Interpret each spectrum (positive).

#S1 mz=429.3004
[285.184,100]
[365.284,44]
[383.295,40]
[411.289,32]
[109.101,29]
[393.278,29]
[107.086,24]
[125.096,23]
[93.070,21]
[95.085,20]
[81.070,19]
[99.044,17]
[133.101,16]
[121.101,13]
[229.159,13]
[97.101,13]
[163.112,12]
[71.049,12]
The ion is C27H41O4+. RT 3.8 min.
Assigned peaks: 411.289: C27H39O3+ loss of H2O; 393.278: C27H37O2+ loss of 2 H2O; 383.295: C26H39O2+ loss of CH2O2; 365.284: C26H37O+ loss of CH2O2 + H2O; 285.184: C19H25O2+; 229.159: C16H21O+; 163.112: C11H15O+; 133.101: C10H13+; 125.096: C8H13O+; 121.101: C9H13+; 109.101: C8H13+; 107.086: C8H11+; 99.044: C5H7O2+; 97.101: C7H13+; 95.085: C7H11+; 93.070: C7H9+; 81.070: C6H9+; 71.049: C4H7O+

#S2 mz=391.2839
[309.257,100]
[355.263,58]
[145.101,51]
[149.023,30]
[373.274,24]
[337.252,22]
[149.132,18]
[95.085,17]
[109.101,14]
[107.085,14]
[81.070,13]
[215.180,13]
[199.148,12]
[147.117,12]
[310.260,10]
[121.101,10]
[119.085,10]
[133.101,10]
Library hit: 12-Ketolithocholic acid; C24H38O4; [M+H]+; CC(CCC(=O)O)C1CCC2C3CCC4CC(O)CCC4(C)C3CC(=O)C12C. RT 3.8 min.
Assigned peaks: 373.274: C24H37O3+ loss of H2O; 355.263: C24H35O2+ loss of 2 H2O; 337.252: C24H33O+ loss of 3 H2O; 309.257: C23H33+ loss of CH6O4; 215.180: C16H23+; 199.148: C15H19+; 149.132: C11H17+; 147.117: C11H15+; 145.101: C11H13+; 133.101: C10H13+; 121.101: C9H13+; 119.085: C9H11+; 109.101: C8H13+; 107.085: C8H11+; 95.085: C7H11+; 81.070: C6H9+

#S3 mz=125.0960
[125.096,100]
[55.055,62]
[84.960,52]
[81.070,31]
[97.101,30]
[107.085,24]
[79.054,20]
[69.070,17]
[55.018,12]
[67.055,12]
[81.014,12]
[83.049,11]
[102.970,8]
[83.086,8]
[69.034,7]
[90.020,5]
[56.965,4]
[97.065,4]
The ion is C8H13O+. Possibly formed in the source. RT 3.6 min.
Assigned peaks: 125.096: precursor; 107.085: C8H11+ loss of H2O; 97.101: C7H13+ loss of CO; 97.065: C6H9O+ loss of C2H4; 83.086: C6H11+ loss of C2H2O; 83.049: C5H7O+ loss of C3H6; 81.070: C6H9+ loss of C2H4O; 79.054: C6H7+ loss of C2H6O; 69.070: C5H9+ loss of C3H4O; 69.034: C4H5O+ loss of C4H8; 67.055: C5H7+ loss of C3H6O; 55.055: C4H7+ loss of C4H6O; 55.018: C3H3O+ loss of C5H10

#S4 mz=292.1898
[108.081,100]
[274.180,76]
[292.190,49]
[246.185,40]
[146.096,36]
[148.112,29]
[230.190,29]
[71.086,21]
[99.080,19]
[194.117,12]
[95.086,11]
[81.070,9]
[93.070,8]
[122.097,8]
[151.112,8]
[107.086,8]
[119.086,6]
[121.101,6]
Ion C17H26NO3+, likely [M+H]+ of C17H25NO3; structure open. RT 3.7 min.
Assigned peaks: 292.190: precursor; 274.180: C17H24NO2+ loss of H2O; 246.185: C16H24NO+ loss of CH2O2; 230.190: C16H24N+ loss of CH2O3; 194.117: C11H16NO2+ loss of C6H10O; 151.112: C10H15O+; 148.112: C10H14N+; 146.096: C10H12N+; 122.097: C8H12N+; 121.101: C9H13+; 119.086: C9H11+; 108.081: C7H10N+; 107.086: C8H11+; 99.080: C6H11O+; 95.086: C7H11+; 93.070: C7H9+; 81.070: C6H9+; 71.086: C5H11+

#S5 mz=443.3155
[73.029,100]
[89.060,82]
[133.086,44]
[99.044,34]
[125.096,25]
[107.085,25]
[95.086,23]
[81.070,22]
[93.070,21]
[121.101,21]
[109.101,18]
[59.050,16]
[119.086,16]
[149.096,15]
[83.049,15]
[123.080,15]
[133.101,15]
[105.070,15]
The ion is C28H43O4+. RT 3.8 min.
Assigned peaks: 149.096: C10H13O+; 133.101: C10H13+; 125.096: C8H13O+; 123.080: C8H11O+; 121.101: C9H13+; 119.086: C9H11+; 109.101: C8H13+; 107.085: C8H11+; 105.070: C8H9+; 99.044: C5H7O2+; 95.086: C7H11+; 93.070: C7H9+; 83.049: C5H7O+; 81.070: C6H9+; 73.029: C3H5O2+; 59.050: C3H7O+

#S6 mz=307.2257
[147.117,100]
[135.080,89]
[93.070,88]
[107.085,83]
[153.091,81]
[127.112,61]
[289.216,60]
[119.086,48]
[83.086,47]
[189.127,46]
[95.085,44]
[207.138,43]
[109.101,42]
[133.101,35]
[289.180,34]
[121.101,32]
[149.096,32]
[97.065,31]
The ion is C19H31O3+. RT 3.7 min.
Assigned peaks: 289.216: C19H29O2+ loss of H2O; 207.138: C13H19O2+; 189.127: C13H17O+; 153.091: C9H13O2+; 149.096: C10H13O+; 147.117: C11H15+; 135.080: C9H11O+; 133.101: C10H13+; 127.112: C8H15O+; 121.101: C9H13+; 119.086: C9H11+; 109.101: C8H13+; 107.085: C8H11+; 97.065: C6H9O+; 95.085: C7H11+; 93.070: C7H9+; 83.086: C6H11+

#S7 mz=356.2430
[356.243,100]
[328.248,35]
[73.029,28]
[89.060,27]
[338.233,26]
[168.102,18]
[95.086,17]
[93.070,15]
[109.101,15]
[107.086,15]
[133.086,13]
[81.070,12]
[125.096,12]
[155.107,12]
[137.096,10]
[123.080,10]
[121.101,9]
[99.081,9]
The ion is C19H34NO5+. RT 3.6 min.
Assigned peaks: 356.243: precursor; 338.233: C19H32NO4+ loss of H2O; 328.248: C18H34NO4+ loss of CO; 168.102: C9H14NO2+; 155.107: C9H15O2+; 137.096: C9H13O+; 125.096: C8H13O+; 123.080: C8H11O+; 121.101: C9H13+; 109.101: C8H13+; 107.086: C8H11+; 99.081: C6H11O+; 95.086: C7H11+; 93.070: C7H9+; 81.070: C6H9+; 73.029: C3H5O2+

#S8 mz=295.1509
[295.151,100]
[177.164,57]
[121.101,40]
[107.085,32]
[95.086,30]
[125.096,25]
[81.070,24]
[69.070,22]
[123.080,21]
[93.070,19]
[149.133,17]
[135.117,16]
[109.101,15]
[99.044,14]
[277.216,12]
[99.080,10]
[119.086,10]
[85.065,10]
The ion is C14H24NaO5+. Another ion of the same compound would help confirm this. RT 3.6 min.
Assigned peaks: 295.151: precursor; 177.164: C13H21+; 149.133: C11H17+; 135.117: C10H15+; 125.096: C8H13O+; 123.080: C8H11O+; 121.101: C9H13+; 119.086: C9H11+; 109.101: C8H13+; 107.085: C8H11+; 99.080: C6H11O+; 99.044: C5H7O2+; 95.086: C7H11+; 93.070: C7H9+; 85.065: C5H9O+; 81.070: C6H9+; 69.070: C5H9+

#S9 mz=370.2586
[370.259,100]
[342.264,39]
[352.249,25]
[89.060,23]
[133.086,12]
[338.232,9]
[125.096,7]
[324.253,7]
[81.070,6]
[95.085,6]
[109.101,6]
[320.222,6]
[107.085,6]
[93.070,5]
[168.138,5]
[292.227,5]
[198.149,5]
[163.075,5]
The ion is C20H36NO5+. RT 3.8 min.
Assigned peaks: 370.259: precursor; 352.249: C20H34NO4+ loss of H2O; 342.264: C19H36NO4+ loss of CO; 338.232: C19H32NO4+ loss of CH4O; 324.253: C19H34NO3+ loss of CH2O2; 320.222: C19H30NO3+ loss of CH6O2; 292.227: C18H30NO2+ loss of C2H6O3; 198.149: C11H20NO2+; 168.138: C10H18NO+; 163.075: C10H11O2+; 125.096: C8H13O+; 109.101: C8H13+; 107.085: C8H11+; 95.085: C7H11+; 93.070: C7H9+; 81.070: C6H9+

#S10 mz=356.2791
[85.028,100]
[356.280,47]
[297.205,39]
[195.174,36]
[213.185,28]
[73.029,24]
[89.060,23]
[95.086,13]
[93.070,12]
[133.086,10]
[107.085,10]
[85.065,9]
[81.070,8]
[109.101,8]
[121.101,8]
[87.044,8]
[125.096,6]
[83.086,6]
acylcarnitine; CAR 13:1; C20H37NO4; [M+H]+. RT 3.7 min.
Assigned peaks: 356.280: precursor; 297.205: C17H29O4+ loss of C3H9N; 213.185: C13H25O2+; 195.174: C13H23O+; 125.096: C8H13O+; 121.101: C9H13+; 109.101: C8H13+; 107.085: C8H11+; 95.086: C7H11+; 93.070: C7H9+; 87.044: C4H7O2+; 85.065: C5H9O+; 85.028: C4H5O2+; 83.086: C6H11+; 81.070: C6H9+; 73.029: C3H5O2+

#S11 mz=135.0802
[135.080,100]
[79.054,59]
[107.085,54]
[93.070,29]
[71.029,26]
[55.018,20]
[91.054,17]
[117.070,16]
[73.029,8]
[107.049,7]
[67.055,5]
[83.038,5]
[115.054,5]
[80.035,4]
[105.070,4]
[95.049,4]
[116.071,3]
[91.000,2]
The ion is C9H11O+. Possibly formed in the source. May be an in-source fragment of S6. RT 3.7 min.
Assigned peaks: 135.080: precursor; 117.070: C9H9+ loss of H2O; 107.085: C8H11+ loss of CO; 107.049: C7H7O+ loss of C2H4; 105.070: C8H9+ loss of CH2O; 95.049: C6H7O+ loss of C3H4; 93.070: C7H9+ loss of C2H2O; 91.054: C7H7+ loss of C2H4O; 79.054: C6H7+ loss of C3H4O; 67.055: C5H7+ loss of C4H4O; 55.018: C3H3O+ loss of C6H8

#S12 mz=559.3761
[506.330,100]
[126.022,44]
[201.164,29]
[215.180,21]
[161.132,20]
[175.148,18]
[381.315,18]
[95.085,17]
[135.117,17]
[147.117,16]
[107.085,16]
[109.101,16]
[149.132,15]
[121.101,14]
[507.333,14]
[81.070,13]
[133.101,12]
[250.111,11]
Level 3: related to the [M+NH4]+ ion of Taurochenodeoxycholic acid, CC(CCC(=O)NCCS(=O)(=O)O)C1CCC2C3C(O)CC4CC(O)CCC4(C)C3CCC12C, with +C3H6 (+42.0470 Da). (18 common, 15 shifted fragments) So [M+NH4]+ of C29H51NO6S. The link is tentative. RT 3.7 min.
Assigned peaks: 506.330: C29H48NO4S+ loss of 2 H2O + NH3; 381.315: C27H41O+; 250.111: C10H20NO4S+; 215.180: C16H23+; 201.164: C15H21+; 175.148: C13H19+; 161.132: C12H17+; 149.132: C11H17+; 147.117: C11H15+; 135.117: C10H15+; 133.101: C10H13+; 126.022: C2H8NO3S+; 121.101: C9H13+; 109.101: C8H13+; 107.085: C8H11+; 95.085: C7H11+; 81.070: C6H9+

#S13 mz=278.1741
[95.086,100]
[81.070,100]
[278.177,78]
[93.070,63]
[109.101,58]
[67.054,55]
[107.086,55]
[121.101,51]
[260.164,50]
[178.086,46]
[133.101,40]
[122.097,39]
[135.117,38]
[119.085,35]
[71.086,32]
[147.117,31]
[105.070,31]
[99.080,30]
No annotation. RT 3.8 min.

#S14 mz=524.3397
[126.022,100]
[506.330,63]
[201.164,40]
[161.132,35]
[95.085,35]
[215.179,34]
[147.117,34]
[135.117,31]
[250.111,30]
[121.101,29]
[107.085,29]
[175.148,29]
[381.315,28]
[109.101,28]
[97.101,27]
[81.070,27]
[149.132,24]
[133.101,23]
Level 3: related to the [M+H-H2O]+ ion of Taurodeoxycholic acid, CC(CCC(=O)NCCS(=O)(=O)O)C1CCC2C3CCC4CC(O)CCC4(C)C3CC(O)C12C, with +C3H6 (+42.0470 Da). 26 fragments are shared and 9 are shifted. That gives C29H50NO5S+. The scaffold is a hypothesis. RT 3.6 min.
Assigned peaks: 381.315: C27H41O+; 250.111: C10H20NO4S+; 215.179: C16H23+; 201.164: C15H21+; 175.148: C13H19+; 161.132: C12H17+; 149.132: C11H17+; 147.117: C11H15+; 135.117: C10H15+; 133.101: C10H13+; 126.022: C2H8NO3S+; 121.101: C9H13+; 109.101: C8H13+; 107.085: C8H11+; 97.101: C7H13+; 95.085: C7H11+; 81.070: C6H9+

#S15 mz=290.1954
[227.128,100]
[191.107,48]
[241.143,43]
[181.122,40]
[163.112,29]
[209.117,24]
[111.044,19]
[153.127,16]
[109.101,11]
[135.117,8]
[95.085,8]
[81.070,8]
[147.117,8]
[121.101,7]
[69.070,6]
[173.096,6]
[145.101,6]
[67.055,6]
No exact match. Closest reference: 4-Oxododecanedioic acid, O=C(O)CCCCCCCC(=O)CCC(=O)O ([M+NH4]+ 262.1649), shifted by +28.0313 (+C2H4). 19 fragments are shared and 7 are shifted. That gives C14H24O5 ([M+NH4]+). The link is tentative. RT 3.6 min.
Assigned peaks: 227.128: C12H19O4+ loss of C2H9NO; 209.117: C12H17O3+ loss of C2H11NO2; 191.107: C12H15O2+ loss of C2H13NO3; 181.122: C11H17O2+; 173.096: C12H13O+; 163.112: C11H15O+; 153.127: C10H17O+; 147.117: C11H15+; 145.101: C11H13+; 135.117: C10H15+; 121.101: C9H13+; 111.044: C6H7O2+; 109.101: C8H13+; 95.085: C7H11+

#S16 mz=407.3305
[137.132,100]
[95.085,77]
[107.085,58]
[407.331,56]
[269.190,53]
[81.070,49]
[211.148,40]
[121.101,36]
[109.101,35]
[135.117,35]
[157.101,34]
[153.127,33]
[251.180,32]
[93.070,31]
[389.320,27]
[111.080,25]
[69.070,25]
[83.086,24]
The ion is C29H43O+. Likely class: Steroids and steroid derivatives. RT 3.7 min.
Assigned peaks: 407.331: precursor; 389.320: C29H41+ loss of H2O; 269.190: C19H25O+; 251.180: C19H23+; 211.148: C16H19+; 157.101: C12H13+; 153.127: C10H17O+; 137.132: C10H17+; 135.117: C10H15+; 121.101: C9H13+; 111.080: C7H11O+; 109.101: C8H13+; 107.085: C8H11+; 95.085: C7H11+; 93.070: C7H9+; 83.086: C6H11+; 81.070: C6H9+; 69.070: C5H9+

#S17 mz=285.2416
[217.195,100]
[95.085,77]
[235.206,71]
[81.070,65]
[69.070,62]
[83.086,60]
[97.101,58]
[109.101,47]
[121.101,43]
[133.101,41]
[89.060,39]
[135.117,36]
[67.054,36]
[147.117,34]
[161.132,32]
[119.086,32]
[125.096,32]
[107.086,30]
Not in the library, but it fragments like Methyl 12-hydroxyoctadecanoate (CCCCCCC(O)CCCCCCCCCCC(=O)OC) offset by -30.0470 = -C2H6. 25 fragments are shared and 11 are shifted. Likely C17H32O3, observed as [M+H]+. The formula is firmer than the structure. RT 3.8 min.
Assigned peaks: 235.206: C16H27O+ loss of CH6O2; 217.195: C16H25+ loss of CH8O3; 147.117: C11H15+; 135.117: C10H15+; 133.101: C10H13+; 125.096: C8H13O+; 121.101: C9H13+; 119.086: C9H11+; 109.101: C8H13+; 107.086: C8H11+; 97.101: C7H13+; 95.085: C7H11+; 83.086: C6H11+; 81.070: C6H9+; 69.070: C5H9+; 67.054: C5H7+

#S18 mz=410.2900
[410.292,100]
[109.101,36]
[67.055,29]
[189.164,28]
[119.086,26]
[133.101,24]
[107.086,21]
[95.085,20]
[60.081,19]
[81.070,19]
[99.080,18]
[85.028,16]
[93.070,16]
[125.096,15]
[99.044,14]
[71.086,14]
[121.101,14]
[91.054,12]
Level 3: CAR 16:3;O | C23H39NO5 | [M+H]+. Only the carbons, unsaturation and extra oxygens of the chain are known. RT 3.6 min.
Assigned peaks: 410.292: precursor; 189.164: C14H21+; 133.101: C10H13+; 125.096: C8H13O+; 121.101: C9H13+; 119.086: C9H11+; 109.101: C8H13+; 107.086: C8H11+; 99.080: C6H11O+; 99.044: C5H7O2+; 95.085: C7H11+; 93.070: C7H9+; 91.054: C7H7+; 85.028: C4H5O2+; 81.070: C6H9+; 71.086: C5H11+; 67.055: C5H7+; 60.081: C3H10N+

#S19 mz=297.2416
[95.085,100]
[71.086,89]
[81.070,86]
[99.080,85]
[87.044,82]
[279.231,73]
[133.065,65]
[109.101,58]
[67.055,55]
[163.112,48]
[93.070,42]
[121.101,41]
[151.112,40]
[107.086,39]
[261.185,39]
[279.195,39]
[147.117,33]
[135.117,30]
The ion is C18H33O3+. RT 3.8 min.
Assigned peaks: 279.231: C18H31O2+ loss of H2O; 163.112: C11H15O+; 151.112: C10H15O+; 147.117: C11H15+; 135.117: C10H15+; 133.065: C9H9O+; 121.101: C9H13+; 109.101: C8H13+; 107.086: C8H11+; 99.080: C6H11O+; 95.085: C7H11+; 93.070: C7H9+; 87.044: C4H7O2+; 81.070: C6H9+; 71.086: C5H11+; 67.055: C5H7+

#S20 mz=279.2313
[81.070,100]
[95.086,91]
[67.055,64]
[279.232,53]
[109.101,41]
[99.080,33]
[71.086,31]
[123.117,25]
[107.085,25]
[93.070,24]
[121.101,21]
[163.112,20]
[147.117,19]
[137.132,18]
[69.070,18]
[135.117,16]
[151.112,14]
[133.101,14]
The ion is C18H31O2+. RT 3.8 min.
Assigned peaks: 279.232: precursor; 163.112: C11H15O+; 151.112: C10H15O+; 147.117: C11H15+; 137.132: C10H17+; 135.117: C10H15+; 133.101: C10H13+; 123.117: C9H15+; 121.101: C9H13+; 109.101: C8H13+; 107.085: C8H11+; 99.080: C6H11O+; 95.086: C7H11+; 93.070: C7H9+; 81.070: C6H9+; 71.086: C5H11+; 69.070: C5H9+; 67.055: C5H7+

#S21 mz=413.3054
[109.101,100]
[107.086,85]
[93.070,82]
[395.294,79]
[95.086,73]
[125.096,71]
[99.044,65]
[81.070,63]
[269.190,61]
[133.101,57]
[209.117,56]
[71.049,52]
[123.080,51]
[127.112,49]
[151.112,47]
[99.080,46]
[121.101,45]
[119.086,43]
The ion is C27H41O3+. Possibly formed in the source. RT 3.8 min.
Assigned peaks: 395.294: C27H39O2+ loss of H2O; 269.190: C19H25O+; 209.117: C12H17O3+; 151.112: C10H15O+; 133.101: C10H13+; 127.112: C8H15O+; 125.096: C8H13O+; 123.080: C8H11O+; 121.101: C9H13+; 119.086: C9H11+; 109.101: C8H13+; 107.086: C8H11+; 99.080: C6H11O+; 99.044: C5H7O2+; 95.086: C7H11+; 93.070: C7H9+; 81.070: C6H9+; 71.049: C4H7O+

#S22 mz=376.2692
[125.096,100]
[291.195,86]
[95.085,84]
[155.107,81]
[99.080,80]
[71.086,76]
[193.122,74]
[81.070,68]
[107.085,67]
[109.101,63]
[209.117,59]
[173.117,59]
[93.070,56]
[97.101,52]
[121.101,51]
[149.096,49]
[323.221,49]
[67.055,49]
The ion is C19H38NO6+. Another ion of the same compound would help confirm this. RT 3.8 min.
Assigned peaks: 323.221: C19H31O4+ loss of 2 H2O + NH3; 291.195: C18H27O3+ loss of CH11NO3; 193.122: C12H17O2+; 173.117: C9H17O3+; 155.107: C9H15O2+; 149.096: C10H13O+; 125.096: C8H13O+; 121.101: C9H13+; 109.101: C8H13+; 107.085: C8H11+; 99.080: C6H11O+; 97.101: C7H13+; 95.085: C7H11+; 93.070: C7H9+; 81.070: C6H9+; 71.086: C5H11+; 67.055: C5H7+

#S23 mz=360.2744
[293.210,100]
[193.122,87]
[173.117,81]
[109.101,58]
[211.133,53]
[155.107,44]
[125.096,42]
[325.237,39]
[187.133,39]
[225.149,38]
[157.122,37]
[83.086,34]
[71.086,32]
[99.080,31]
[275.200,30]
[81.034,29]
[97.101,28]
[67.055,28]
Ion C19H38NO5+, likely [M+NH4]+ of C19H34O5; structure open. RT 3.8 min.
Assigned peaks: 325.237: C19H33O4+ loss of H2O + NH3; 293.210: C18H29O3+ loss of CH9NO2; 275.200: C18H27O2+ loss of CH11NO3; 193.122: C12H17O2+; 187.133: C10H19O3+; 173.117: C9H17O3+; 157.122: C9H17O2+; 155.107: C9H15O2+; 125.096: C8H13O+; 109.101: C8H13+; 99.080: C6H11O+; 97.101: C7H13+; 83.086: C6H11+; 81.034: C5H5O+; 71.086: C5H11+; 67.055: C5H7+

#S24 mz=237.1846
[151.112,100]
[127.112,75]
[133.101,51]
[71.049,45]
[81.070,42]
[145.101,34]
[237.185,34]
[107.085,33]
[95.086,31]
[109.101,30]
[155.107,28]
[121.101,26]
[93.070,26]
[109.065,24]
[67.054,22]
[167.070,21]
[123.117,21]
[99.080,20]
The ion is C15H25O2+. RT 3.7 min.
Assigned peaks: 237.185: precursor; 155.107: C9H15O2+ loss of C6H10; 151.112: C10H15O+ loss of C5H10O; 133.101: C10H13+; 127.112: C8H15O+; 123.117: C9H15+; 121.101: C9H13+; 109.101: C8H13+; 109.065: C7H9O+; 107.085: C8H11+; 99.080: C6H11O+; 95.086: C7H11+; 93.070: C7H9+; 81.070: C6H9+; 71.049: C4H7O+; 67.054: C5H7+

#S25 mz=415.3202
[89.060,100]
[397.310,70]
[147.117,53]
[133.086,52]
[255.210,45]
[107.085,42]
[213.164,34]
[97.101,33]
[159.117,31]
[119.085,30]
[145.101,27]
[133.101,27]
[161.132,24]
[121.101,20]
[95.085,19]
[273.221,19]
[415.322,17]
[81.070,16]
The ion is C27H43O3+. Likely class: Steroids and steroid derivatives. RT 3.7 min.
Assigned peaks: 415.322: precursor; 397.310: C27H41O2+ loss of H2O; 273.221: C19H29O+; 255.210: C19H27+; 213.164: C16H21+; 161.132: C12H17+; 159.117: C12H15+; 147.117: C11H15+; 145.101: C11H13+; 133.101: C10H13+; 121.101: C9H13+; 119.085: C9H11+; 107.085: C8H11+; 97.101: C7H13+; 95.085: C7H11+; 81.070: C6H9+

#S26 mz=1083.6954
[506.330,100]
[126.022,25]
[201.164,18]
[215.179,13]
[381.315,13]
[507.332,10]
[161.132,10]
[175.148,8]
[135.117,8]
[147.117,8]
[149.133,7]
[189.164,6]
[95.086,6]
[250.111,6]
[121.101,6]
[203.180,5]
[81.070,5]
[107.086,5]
The ion is C58H103N2O12S2+. Another ion of the same compound would help confirm this. RT 3.7 min.
Assigned peaks: 506.330: C29H48NO4S+; 381.315: C27H41O+; 250.111: C10H20NO4S+; 215.179: C16H23+; 203.180: C15H23+; 201.164: C15H21+; 189.164: C14H21+; 175.148: C13H19+; 161.132: C12H17+; 149.133: C11H17+; 147.117: C11H15+; 135.117: C10H15+; 126.022: C2H8NO3S+; 121.101: C9H13+; 107.086: C8H11+; 95.086: C7H11+; 81.070: C6H9+

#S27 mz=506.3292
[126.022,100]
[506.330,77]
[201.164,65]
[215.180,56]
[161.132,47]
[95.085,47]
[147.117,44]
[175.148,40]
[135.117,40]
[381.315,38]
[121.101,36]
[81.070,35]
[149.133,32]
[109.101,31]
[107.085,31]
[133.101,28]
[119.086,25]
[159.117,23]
The ion is C29H48NO4S+. May be an in-source fragment of S26. RT 3.7 min.
Assigned peaks: 506.330: precursor; 381.315: C27H41O+; 215.180: C16H23+; 201.164: C15H21+; 175.148: C13H19+; 161.132: C12H17+; 159.117: C12H15+; 149.133: C11H17+; 147.117: C11H15+; 135.117: C10H15+; 133.101: C10H13+; 126.022: C2H8NO3S+; 121.101: C9H13+; 119.086: C9H11+; 109.101: C8H13+; 107.085: C8H11+; 95.085: C7H11+; 81.070: C6H9+

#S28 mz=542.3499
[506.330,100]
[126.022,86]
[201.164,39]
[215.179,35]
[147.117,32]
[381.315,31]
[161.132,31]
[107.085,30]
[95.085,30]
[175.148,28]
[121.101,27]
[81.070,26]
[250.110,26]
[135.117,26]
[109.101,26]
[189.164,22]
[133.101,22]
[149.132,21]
Level 3: related to the [M+H]+ ion of Tauro-Obeticholic acid, CCC1C(O)C2C3CCC(C(C)CCC(=O)NCCS(=O)(=O)O)C3(C)CCC2C2(C)CCC(O)CC12, with +CH2 (+14.0157 Da). (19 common, 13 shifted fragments) So [M+H]+ of C29H51NO6S. Probably one more CH2 (methylated form or homolog); the site is not known. The formula is firmer than the structure. RT 3.7 min.
Assigned peaks: 506.330: C29H48NO4S+ loss of 2 H2O; 381.315: C27H41O+; 215.179: C16H23+; 201.164: C15H21+; 189.164: C14H21+; 175.148: C13H19+; 161.132: C12H17+; 149.132: C11H17+; 147.117: C11H15+; 135.117: C10H15+; 133.101: C10H13+; 126.022: C2H8NO3S+; 121.101: C9H13+; 109.101: C8H13+; 107.085: C8H11+; 95.085: C7H11+; 81.070: C6H9+

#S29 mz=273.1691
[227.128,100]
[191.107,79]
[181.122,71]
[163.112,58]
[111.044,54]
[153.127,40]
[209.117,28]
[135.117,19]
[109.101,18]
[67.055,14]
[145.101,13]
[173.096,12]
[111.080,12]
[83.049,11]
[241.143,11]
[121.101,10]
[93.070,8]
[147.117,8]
Ion C14H25O5+, likely [M+H]+ of C14H24O5; structure open. RT 3.6 min.
Assigned peaks: 241.143: C13H21O4+ loss of CH4O; 227.128: C12H19O4+ loss of C2H6O; 209.117: C12H17O3+ loss of C2H8O2; 191.107: C12H15O2+ loss of C2H10O3; 181.122: C11H17O2+ loss of C3H8O3; 173.096: C12H13O+; 163.112: C11H15O+; 153.127: C10H17O+; 147.117: C11H15+; 145.101: C11H13+; 135.117: C10H15+; 121.101: C9H13+; 111.080: C7H11O+; 111.044: C6H7O2+; 109.101: C8H13+; 93.070: C7H9+; 83.049: C5H7O+; 67.055: C5H7+

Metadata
Source given for the study: environmental samples
MS platform: Q Exactive
Preparation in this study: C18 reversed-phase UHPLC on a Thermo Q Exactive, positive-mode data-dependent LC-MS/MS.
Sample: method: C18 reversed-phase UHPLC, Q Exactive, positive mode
Project: EMP 500 Metabolomics
Tags: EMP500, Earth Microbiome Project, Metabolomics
